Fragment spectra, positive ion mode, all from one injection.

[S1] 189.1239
86.0965  100.0 "C5H12N+ (C3H5NO3 lost)", 132.1019  70.7 "C6H14NO2+ (C2H3NO lost)", 143.1179  56.9 "C7H15N2O+ (CH2O2 lost)", 121.9661  20.3, 130.0499  12.5 "C5H8NO3+ (C3H9N lost)",
72.0811  7.6 "C4H10N+ (C4H7NO3 lost)", 100.0757  6.6 "C5H10NO+ (C3H7NO2 lost)", 164.9832  6.2, 75.0555  5.7 "C2H7N2O+ (C6H10O2 lost)", 144.1216  5.4
-> C8H17N2O3+; most likely C8H16N2O3 as [M+H]+. No structure assigned. Likely class: Carboxylic acids and derivatives. Retention time: 39 s.
Candidates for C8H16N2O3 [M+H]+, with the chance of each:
Gly-Leu, CC(C)CC(NC(=O)CN)C(=O)O 0.21
Gly-Ile, CCC(C)C(NC(=O)CN)C(=O)O 0.16
none of these 0.63

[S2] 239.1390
239.1390  100.0 "precursor", 123.0916  52.7 "C7H11N2+ (C5H8O3 lost)", 135.0916  5.5 "C8H11N2+ (C4H8O3 lost)", 195.1239  4.9, 124.0951  4.4,
89.0598  3.8, 179.1542  3.3, 193.1340  2.7 "C11H17N2O+ (CH2O2 lost)", 216.9156  2.4, 149.1072  2.4 "C9H13N2+ (C3H6O3 lost)"
-> The ion is C12H19N2O3+. Retention time: 36 s.

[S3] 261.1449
86.0965  100.0 "C5H12N+ (C6H9NO5 lost)", 197.1286  90.6 "C10H17N2O2+ (CH2O2 + H2O lost)", 132.1019  87.7 "C6H14NO2+ (C5H7NO3 lost)", 243.1339  76.4 "C11H19N2O4+ (H2O lost)", 84.0446  53.9 "C4H6NO+ (C7H15NO4 lost)",
238.9749  26.8, 102.0549  17.7 "C4H8NO2+ (C7H13NO3 lost)", 198.1315  12.4, 225.1253  11.5, 129.0659  11.3 "C5H9N2O2+ (C6H12O3 lost)"
-> C11H21N2O5+; most likely C11H20N2O5 as [M+H]+. No structure assigned. Likely class: Carboxylic acids and derivatives. Retention time: 44 s.
Candidates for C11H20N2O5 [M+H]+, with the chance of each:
glutamylisoleucine, CCC(C)C(NC(=O)C(N)CCC(=O)O)C(=O)O 0.43
Glu-Leu, CC(C)CC(NC(=O)C(N)CCC(=O)O)C(=O)O 0.03
gamma-Glu-Ile, CCC(C)C(NC(=O)CCC(N)C(=O)O)C(=O)O 0.03
none of these 0.51

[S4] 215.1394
116.0707  100.0 "C5H10NO2+ (C5H9NO lost)", 72.0811  54.3 "C4H10N+ valine immonium", 215.1399  11.4 "precursor", 70.0655  8.7 "C4H8N+ pyrrolinium (proline/pyrrolidine immonium)", 117.0741  5.9
-> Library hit: Valylproline; C10H18N2O3; [M+H]+; CC(C)C(N)C(=O)N1CCCC1C(=O)O. Class: Carboxylic acids and derivatives. Retention time: 38 s.

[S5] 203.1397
84.0809  100.0 "C5H10N+ (C4H9NO3 lost)", 186.0654  83.4, 129.1022  77.9 "C6H13N2O+ (C3H6O2 lost)", 138.0550  73.5, 203.1393  41.0 "precursor",
126.0549  40.5 "C6H8NO2+ (C3H11NO lost)", 130.0863  39.9 "C6H12NO2+ (C3H7NO lost)", 144.0655  37.1 "C6H10NO3+ (C3H9N lost)", 140.1069  32.3 "C8H14NO+ (CH5NO2 lost)", 70.0654  31.0 "C4H8N+ (C5H11NO3 lost)"
-> The ion is C9H19N2O3+. Retention time: 21 s.

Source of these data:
Organism: Rattus norvegicus
Acquired on: Q Exactive
This injection: material: feces
Title: ONR RatStudy
